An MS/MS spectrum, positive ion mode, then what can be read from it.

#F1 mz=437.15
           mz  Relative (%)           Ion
      53.0389             5
     152.0621            24     C12H8+•
     153.0704            12      C12H9+
     163.0537             9      C13H7+
     164.0496             5
     165.0704            14      C13H9+
     169.0646             9
     177.0579             5
     178.0655             8
     178.0790             6
     179.0726             7
     180.0811            36    C13H10N+
     185.0480             6 C8H10ClN2O+
     190.0659            27     C14H8N+
     191.0717             6
     192.0651            11 C5H11ClN5O+
     192.0820            11
     196.0754             5
     205.0767            39    C14H9N2+
     206.0828            20
     207.0913           100   C14H11N2+
     214.0666             5
     235.0964            16
     258.1019             6
     313.1472             6
     333.0886             8
     355.1554             9
     377.1254             6
     391.1335            18
Best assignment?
[M+H]+ of C22H21ClN6O2. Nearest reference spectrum Losartan carboxylic acid, CCCCc1nc(Cl)c(C(=O)O)n1Cc1ccc(-c2ccccc2-c2nn[nH]n2)cc1; the fit is partial, so an isomer is as likely. Compound class: Benzenoids > Benzene and substituted derivatives. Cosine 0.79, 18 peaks. RT 3.6 min.

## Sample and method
Source: Homo sapiens
MS platform: Q Exactive
Study design: Spot urine samples from patients in a resistant hypertension study were profiled by LC-MS/MS to validate screening for antihypertensive drugs and to annotate endogenous molecular families. The samples are observational with no intervention group; a pooled sample is also included.
This injection: material: urine; smoking: ExSmoker; extract: chloroform/methanol/water (1:3:1); clinical group: resistant hypertension patients; method: pHILIC, Q Exactive, positive mode MS/MS
Study: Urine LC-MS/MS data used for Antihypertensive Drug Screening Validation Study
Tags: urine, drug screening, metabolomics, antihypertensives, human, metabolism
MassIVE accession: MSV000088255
